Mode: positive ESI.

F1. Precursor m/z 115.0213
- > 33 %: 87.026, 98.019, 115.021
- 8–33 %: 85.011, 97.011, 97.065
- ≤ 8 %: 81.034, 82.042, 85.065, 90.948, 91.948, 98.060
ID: Ion formula C5H7OS+; adduct and structure open. RT = 0.6 min.
Assigned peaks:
- m/z 81.034 C5H5O+
- m/z 85.011 C4H5S+
- m/z 87.026 C4H7S+
- m/z 97.011 C5H5S+
- m/z 115.021 precursor

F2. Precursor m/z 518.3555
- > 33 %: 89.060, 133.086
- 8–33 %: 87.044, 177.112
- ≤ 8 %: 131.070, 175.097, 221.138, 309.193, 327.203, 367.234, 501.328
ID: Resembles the [M+NH4]+ spectrum of undecaethylene glycol (OCCOCCOCCOCCOCCOCCOCCOCCOCCOCCOCCO, m/z 520.3328); the precursor differs by +CH2 -O. Likely C23H48O11, observed as [M+NH4]+. The link is tentative. RT = 3.3 min.
Assigned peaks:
- m/z 87.044 C4H7O2+
- m/z 89.060 C4H9O2+
- m/z 131.070 C6H11O3+
- m/z 133.086 C6H13O3+
- m/z 175.097 C8H15O4+
- m/z 177.112 C8H17O4+
- m/z 221.138 C10H21O5+
- m/z 501.328 C23H49O11+

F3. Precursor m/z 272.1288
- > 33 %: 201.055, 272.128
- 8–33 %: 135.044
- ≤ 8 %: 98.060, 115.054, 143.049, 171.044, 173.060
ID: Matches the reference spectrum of Piperyline. Formula C16H17NO3, ion [M+H]+, structure O=C(C=CC=Cc1ccc2c(c1)OCO2)N1CCCC1. Class: Organoheterocyclic compounds / Benzodioxoles. RT = 4.6 min.
Assigned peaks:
- m/z 98.060 C5H8NO+ (piece *C(=O)N1CCCC1)
- m/z 115.054 C9H7+
- m/z 135.044 C8H7O2+
- m/z 143.049 C10H7O+
- m/z 171.044 C11H7O2+
- m/z 173.060 C11H9O2+ (piece *C=CC=Cc1ccc2c(c1)OCO2)
- m/z 201.055 C12H9O3+ (piece *C(=O)C=CC=Cc1ccc2c(c1)OCO2)
- m/z 272.128 precursor

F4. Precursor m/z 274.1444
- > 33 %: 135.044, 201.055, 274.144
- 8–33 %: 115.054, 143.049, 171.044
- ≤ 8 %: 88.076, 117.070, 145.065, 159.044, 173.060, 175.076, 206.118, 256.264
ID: C16H19NO3, seen as [M+H]+. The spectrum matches Piperlonguminine, CC(C)CNC(=O)C=CC=Cc1ccc2c(c1)OCO2 (MSI level 2). (Organoheterocyclic compounds > Benzodioxoles). RT = 4.9 min.
Assigned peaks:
- m/z 115.054 C9H7+
- m/z 117.070 C9H9+
- m/z 135.044 C8H7O2+
- m/z 143.049 C10H7O+
- m/z 145.065 C10H9O+
- m/z 159.044 C10H7O2+
- m/z 171.044 C11H7O2+
- m/z 173.060 C11H9O2+ (piece *C=CC=Cc1ccc2c(c1)OCO2)
- m/z 175.076 C11H11O2+ (piece *C=CC=Cc1ccc2c(c1)OCO2)
- m/z 201.055 C12H9O3+ (piece *C(=O)C=CC=Cc1ccc2c(c1)OCO2)
- m/z 206.118 C12H16NO2+
- m/z 274.144 precursor

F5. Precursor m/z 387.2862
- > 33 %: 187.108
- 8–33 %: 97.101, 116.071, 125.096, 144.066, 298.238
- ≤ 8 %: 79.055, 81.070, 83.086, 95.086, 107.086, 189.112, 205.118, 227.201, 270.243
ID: Best formula C20H38N2O5 as [M+H]+; not identified further. RT = 5.0 min.
Assigned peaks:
- m/z 97.101 C7H13+
- m/z 107.086 C8H11+
- m/z 116.071 C5H10NO2+
- m/z 125.096 C8H13O+
- m/z 144.066 C6H10NO3+
- m/z 187.108 C8H15N2O3+
- m/z 205.118 C8H17N2O4+
- m/z 270.243 C16H32NO2+
- m/z 298.238 C17H32NO3+

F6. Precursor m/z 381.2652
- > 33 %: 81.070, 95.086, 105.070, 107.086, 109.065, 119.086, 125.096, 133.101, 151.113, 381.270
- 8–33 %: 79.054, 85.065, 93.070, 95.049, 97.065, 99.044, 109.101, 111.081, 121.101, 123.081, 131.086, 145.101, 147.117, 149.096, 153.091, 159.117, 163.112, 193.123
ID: Best ion formula, uncertain: C22H37O5+. RT = 5.0 min.
Assigned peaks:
- m/z 79.054 C6H7+
- m/z 81.070 C6H9+
- m/z 85.065 C5H9O+
- m/z 93.070 C7H9+
- m/z 95.049 C6H7O+
- m/z 95.086 C7H11+
- m/z 97.065 C6H9O+
- m/z 99.044 C5H7O2+
- m/z 105.070 C8H9+
- m/z 107.086 C8H11+
- m/z 109.065 C7H9O+
- m/z 109.101 C8H13+
- m/z 111.081 C7H11O+
- m/z 119.086 C9H11+
- m/z 121.101 C9H13+
- m/z 123.081 C8H11O+
- m/z 125.096 C8H13O+
- m/z 131.086 C10H11+
- m/z 133.101 C10H13+
- m/z 145.101 C11H13+
- m/z 147.117 C11H15+
- m/z 149.096 C10H13O+
- m/z 151.113 C10H15O+
- m/z 153.091 C9H13O2+
- m/z 159.117 C12H15+
- m/z 163.112 C11H15O+
- m/z 193.123 C12H17O2+

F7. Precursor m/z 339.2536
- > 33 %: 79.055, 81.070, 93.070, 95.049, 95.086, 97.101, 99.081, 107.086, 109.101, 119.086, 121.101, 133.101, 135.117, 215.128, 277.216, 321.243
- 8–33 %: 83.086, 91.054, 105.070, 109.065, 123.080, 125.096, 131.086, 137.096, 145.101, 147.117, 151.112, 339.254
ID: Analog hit: FA 18:1;O2 | [M+H-H2O]+ | delta +42.0106 | +C2H2O. That gives C20H35O4+. Treat the relationship as a lead only. RT = 5.3 min.
Assigned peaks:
- m/z 79.055 C6H7+
- m/z 81.070 C6H9+
- m/z 83.086 C6H11+
- m/z 91.054 C7H7+
- m/z 93.070 C7H9+
- m/z 95.086 C7H11+
- m/z 97.101 C7H13+
- m/z 99.081 C6H11O+
- m/z 105.070 C8H9+
- m/z 107.086 C8H11+
- m/z 109.065 C7H9O+
- m/z 109.101 C8H13+
- m/z 119.086 C9H11+
- m/z 121.101 C9H13+
- m/z 123.080 C8H11O+
- m/z 125.096 C8H13O+
- m/z 131.086 C10H11+
- m/z 133.101 C10H13+
- m/z 135.117 C10H15+
- m/z 137.096 C9H13O+
- m/z 145.101 C11H13+
- m/z 147.117 C11H15+
- m/z 151.112 C10H15O+
- m/z 321.243 C20H33O3+
- m/z 339.254 precursor

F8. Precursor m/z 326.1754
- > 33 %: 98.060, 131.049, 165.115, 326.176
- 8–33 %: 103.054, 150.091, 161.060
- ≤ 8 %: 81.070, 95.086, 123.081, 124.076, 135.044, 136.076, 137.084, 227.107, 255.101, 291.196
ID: Ion formula C20H24NO3+; adduct and structure open. Class: Benzodioxoles. RT = 5.5 min.
Assigned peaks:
- m/z 98.060 C5H8NO+
- m/z 103.054 C8H7+
- m/z 124.076 C7H10NO+
- m/z 131.049 C9H7O+
- m/z 150.091 C9H12NO+
- m/z 161.060 C10H9O2+
- m/z 165.115 C10H15NO+•
- m/z 227.107 C15H15O2+
- m/z 255.101 C16H15O3+
- m/z 326.176 precursor

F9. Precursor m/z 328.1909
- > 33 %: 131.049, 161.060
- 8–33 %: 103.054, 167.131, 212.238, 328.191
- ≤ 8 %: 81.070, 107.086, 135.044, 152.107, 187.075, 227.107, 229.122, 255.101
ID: Ion formula C20H26NO3+; adduct and structure open. Class: Benzodioxoles. RT = 5.7 min.
Assigned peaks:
- m/z 103.054 C8H7+
- m/z 131.049 C9H7O+
- m/z 135.044 C8H7O2+
- m/z 161.060 C10H9O2+
- m/z 227.107 C15H15O2+
- m/z 328.191 precursor

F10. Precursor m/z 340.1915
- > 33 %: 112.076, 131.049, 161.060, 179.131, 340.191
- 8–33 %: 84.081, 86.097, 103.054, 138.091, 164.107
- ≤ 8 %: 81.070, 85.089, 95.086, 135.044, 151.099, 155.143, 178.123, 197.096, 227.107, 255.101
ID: Ion formula C21H26NO3+; adduct and structure open. Class: Benzodioxoles. RT = 5.9 min.
Assigned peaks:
- m/z 84.081 C5H10N+
- m/z 86.097 C5H12N+
- m/z 103.054 C8H7+
- m/z 112.076 C6H10NO+
- m/z 131.049 C9H7O+
- m/z 138.091 C8H12NO+
- m/z 161.060 C10H9O2+
- m/z 164.107 C10H14NO+
- m/z 179.131 C11H17NO+•
- m/z 227.107 C15H15O2+
- m/z 340.191 precursor

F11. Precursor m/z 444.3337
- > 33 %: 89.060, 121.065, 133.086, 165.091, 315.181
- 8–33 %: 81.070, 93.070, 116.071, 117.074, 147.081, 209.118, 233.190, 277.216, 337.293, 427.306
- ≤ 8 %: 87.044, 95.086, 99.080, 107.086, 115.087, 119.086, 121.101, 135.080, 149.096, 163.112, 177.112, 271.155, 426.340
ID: Ion formula C24H46NO6+; adduct and structure open. Class: Benzene and substituted derivatives. RT = 6.0 min.
Assigned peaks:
- m/z 81.070 C6H9+
- m/z 87.044 C4H7O2+
- m/z 93.070 C7H9+
- m/z 95.086 C7H11+
- m/z 99.080 C6H11O+
- m/z 107.086 C8H11+
- m/z 119.086 C9H11+
- m/z 121.065 C8H9O+
- m/z 121.101 C9H13+
- m/z 135.080 C9H11O+
- m/z 147.081 C10H11O+
- m/z 149.096 C10H13O+
- m/z 163.112 C11H15O+
- m/z 165.091 C10H13O2+
- m/z 209.118 C12H17O3+
- m/z 233.190 C16H25O+
- m/z 271.155 C14H23O5+
- m/z 315.181 C16H27O6+
- m/z 427.306 C24H43O6+

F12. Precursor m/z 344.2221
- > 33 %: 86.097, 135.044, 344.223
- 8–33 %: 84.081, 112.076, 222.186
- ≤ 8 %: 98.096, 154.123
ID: Putatively Piperolein B (C21H29NO3, [M+H]+): O=C(CCCCCCC=Cc1ccc2c(c1)OCO2)N1CCCCC1. Belongs to Benzodioxoles. RT = 6.2 min.
Assigned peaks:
- m/z 84.081 C5H10N+ tetrahydropyridinium (piperidine type)
- m/z 86.097 C5H12N+ (piece *N1CCCCC1)
- m/z 98.096 C6H12N+
- m/z 112.076 C6H10NO+ (piece *C(=O)N1CCCCC1)
- m/z 135.044 C8H7O2+
- m/z 154.123 C9H16NO+ (piece *CCCC(=O)N1CCCCC1)
- m/z 222.186 C14H24NO+ (piece *C=CCCCCCCC(=O)N1CCCCC1)
- m/z 344.223 precursor

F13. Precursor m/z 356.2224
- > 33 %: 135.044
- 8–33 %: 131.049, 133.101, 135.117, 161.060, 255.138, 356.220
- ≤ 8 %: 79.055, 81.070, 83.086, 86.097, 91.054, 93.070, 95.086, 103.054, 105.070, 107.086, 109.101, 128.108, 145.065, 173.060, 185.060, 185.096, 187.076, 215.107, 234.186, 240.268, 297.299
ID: Ion formula C22H30NO3+; adduct and structure open. Class: Benzodioxoles. RT = 6.2 min.
Assigned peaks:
- m/z 79.055 C6H7+
- m/z 81.070 C6H9+
- m/z 91.054 C7H7+
- m/z 93.070 C7H9+
- m/z 95.086 C7H11+
- m/z 107.086 C8H11+
- m/z 109.101 C8H13+
- m/z 131.049 C9H7O+
- m/z 133.101 C10H13+
- m/z 135.044 C8H7O2+
- m/z 135.117 C10H15+
- m/z 161.060 C10H9O2+
- m/z 173.060 C11H9O2+
- m/z 187.076 C12H11O2+
- m/z 215.107 C14H15O2+
- m/z 234.186 C15H24NO+
- m/z 255.138 C17H19O2+
- m/z 356.220 precursor

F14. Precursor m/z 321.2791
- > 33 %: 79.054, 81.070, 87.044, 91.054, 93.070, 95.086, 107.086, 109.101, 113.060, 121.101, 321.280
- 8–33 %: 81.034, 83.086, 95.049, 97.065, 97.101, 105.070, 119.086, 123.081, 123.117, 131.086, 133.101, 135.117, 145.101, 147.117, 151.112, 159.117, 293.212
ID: Ion formula C21H37O2+; adduct and structure open. RT = 6.8 min.
Assigned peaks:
- m/z 79.054 C6H7+
- m/z 81.034 C5H5O+
- m/z 81.070 C6H9+
- m/z 83.086 C6H11+
- m/z 87.044 C4H7O2+
- m/z 91.054 C7H7+
- m/z 93.070 C7H9+
- m/z 95.049 C6H7O+
- m/z 95.086 C7H11+
- m/z 97.065 C6H9O+
- m/z 97.101 C7H13+
- m/z 105.070 C8H9+
- m/z 107.086 C8H11+
- m/z 109.101 C8H13+
- m/z 113.060 C6H9O2+
- m/z 119.086 C9H11+
- m/z 121.101 C9H13+
- m/z 123.081 C8H11O+
- m/z 123.117 C9H15+
- m/z 131.086 C10H11+
- m/z 133.101 C10H13+
- m/z 135.117 C10H15+
- m/z 145.101 C11H13+
- m/z 147.117 C11H15+
- m/z 151.112 C10H15O+
- m/z 159.117 C12H15+
- m/z 321.280 precursor

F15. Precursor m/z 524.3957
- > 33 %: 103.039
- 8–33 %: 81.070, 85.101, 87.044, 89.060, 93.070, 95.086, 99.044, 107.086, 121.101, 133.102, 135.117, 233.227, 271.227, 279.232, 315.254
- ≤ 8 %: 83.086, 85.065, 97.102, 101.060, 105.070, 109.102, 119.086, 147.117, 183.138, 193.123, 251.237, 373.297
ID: Best ion formula, uncertain: C30H54NO6+. RT = 7.3 min.
Assigned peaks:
- m/z 81.070 C6H9+
- m/z 83.086 C6H11+
- m/z 85.065 C5H9O+
- m/z 85.101 C6H13+
- m/z 87.044 C4H7O2+
- m/z 93.070 C7H9+
- m/z 95.086 C7H11+
- m/z 97.102 C7H13+
- m/z 99.044 C5H7O2+
- m/z 101.060 C5H9O2+
- m/z 103.039 C4H7O3+
- m/z 105.070 C8H9+
- m/z 107.086 C8H11+
- m/z 109.102 C8H13+
- m/z 119.086 C9H11+
- m/z 121.101 C9H13+
- m/z 133.102 C10H13+
- m/z 135.117 C10H15+
- m/z 147.117 C11H15+
- m/z 183.138 C11H19O2+
- m/z 193.123 C12H17O2+
- m/z 233.227 C17H29+
- m/z 251.237 C17H31O+
- m/z 271.227 C16H31O3+
- m/z 279.232 C18H31O2+
- m/z 315.254 C18H35O4+

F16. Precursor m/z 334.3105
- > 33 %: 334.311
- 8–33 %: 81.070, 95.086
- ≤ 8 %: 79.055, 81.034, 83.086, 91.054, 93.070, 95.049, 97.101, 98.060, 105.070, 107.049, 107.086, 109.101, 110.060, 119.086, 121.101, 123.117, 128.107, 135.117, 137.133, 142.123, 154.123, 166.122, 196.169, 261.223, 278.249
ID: Ion formula C22H40NO+; adduct and structure open. RT = 7.7 min.
Assigned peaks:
- m/z 79.055 C6H7+
- m/z 81.034 C5H5O+
- m/z 81.070 C6H9+
- m/z 83.086 C6H11+
- m/z 91.054 C7H7+
- m/z 93.070 C7H9+
- m/z 95.049 C6H7O+
- m/z 95.086 C7H11+
- m/z 97.101 C7H13+
- m/z 98.060 C5H8NO+
- m/z 105.070 C8H9+
- m/z 107.049 C7H7O+
- m/z 107.086 C8H11+
- m/z 109.101 C8H13+
- m/z 110.060 C6H8NO+
- m/z 119.086 C9H11+
- m/z 121.101 C9H13+
- m/z 123.117 C9H15+
- m/z 128.107 C7H14NO+
- m/z 135.117 C10H15+
- m/z 137.133 C10H17+
- m/z 142.123 C8H16NO+
- m/z 154.123 C9H16NO+
- m/z 166.122 C10H16NO+
- m/z 196.169 C12H22NO+
- m/z 261.223 C18H29O+
- m/z 278.249 C18H32NO+
- m/z 334.311 precursor

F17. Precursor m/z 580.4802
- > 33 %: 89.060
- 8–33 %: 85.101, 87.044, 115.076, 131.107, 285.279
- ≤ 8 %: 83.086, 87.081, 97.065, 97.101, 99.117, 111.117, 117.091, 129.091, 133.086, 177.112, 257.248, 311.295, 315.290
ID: Likely formula C31H62O8 ([M+NH4]+, ion C31H66NO8+). Class: Organooxygen compounds. RT = 8.0 min.
Assigned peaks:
- m/z 83.086 C6H11+
- m/z 85.101 C6H13+
- m/z 87.044 C4H7O2+
- m/z 97.065 C6H9O+
- m/z 97.101 C7H13+
- m/z 99.117 C7H15+
- m/z 111.117 C8H15+
- m/z 115.076 C6H11O2+
- m/z 131.107 C7H15O2+
- m/z 257.248 C16H33O2+
- m/z 285.279 C18H37O2+
- m/z 315.290 C19H39O3+
Candidates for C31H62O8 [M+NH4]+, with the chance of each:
- C=CCOCCOCCOCCOCCOCCOCCOCCOCCCCCCCCCCCCCC (in silico), p=16%
- none of these, p=84%

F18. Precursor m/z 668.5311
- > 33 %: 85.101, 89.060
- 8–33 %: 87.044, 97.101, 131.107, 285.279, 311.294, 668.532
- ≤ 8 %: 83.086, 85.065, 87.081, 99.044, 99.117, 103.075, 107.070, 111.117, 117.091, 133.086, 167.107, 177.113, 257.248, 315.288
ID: Likely formula C35H70O10 ([M+NH4]+, ion C35H74NO10+). RT = 8.4 min.
Assigned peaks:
- m/z 83.086 C6H11+
- m/z 85.101 C6H13+
- m/z 87.044 C4H7O2+
- m/z 87.081 C5H11O+
- m/z 97.101 C7H13+
- m/z 99.117 C7H15+
- m/z 131.107 C7H15O2+
- m/z 257.248 C16H33O2+
- m/z 285.279 C18H37O2+
- m/z 311.294 C20H39O2+
- m/z 668.532 precursor
Candidates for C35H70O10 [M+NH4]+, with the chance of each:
- C=CCOCCOCCOCCOCCOCCOCCOCCOCCOCCOCCCCCCCCCCCCCC (in silico), p=16%
- none of these, p=84%

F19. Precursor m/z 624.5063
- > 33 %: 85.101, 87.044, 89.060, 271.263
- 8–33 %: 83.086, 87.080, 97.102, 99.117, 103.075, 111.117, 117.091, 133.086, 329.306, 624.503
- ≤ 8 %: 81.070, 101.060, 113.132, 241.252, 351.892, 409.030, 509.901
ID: Likely formula C33H66O9 ([M+NH4]+, ion C33H70NO9+). Class: Organooxygen compounds. RT = 8.5 min.
Assigned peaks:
- m/z 81.070 C6H9+
- m/z 83.086 C6H11+
- m/z 85.101 C6H13+
- m/z 87.044 C4H7O2+
- m/z 87.080 C5H11O+
- m/z 97.102 C7H13+
- m/z 99.117 C7H15+
- m/z 101.060 C5H9O2+
- m/z 103.075 C5H11O2+
- m/z 111.117 C8H15+
- m/z 113.132 C8H17+
- m/z 117.091 C6H13O2+
- m/z 271.263 C17H35O2+
- m/z 329.306 C20H41O3+
- m/z 624.503 precursor

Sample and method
Study organism: Homo sapiens
MS platform: Q Exactive
Study design: Surface swabs from homes were collected with ethanol-moistened swabs and extracted with ethanol to characterise the chemistry of the indoor human habitat. Runs are swab samples from surfaces plus solvent blanks.
Extract: ethanol
Material: surface swab
Setting: house
Title: Homechem LCMS data
Keywords: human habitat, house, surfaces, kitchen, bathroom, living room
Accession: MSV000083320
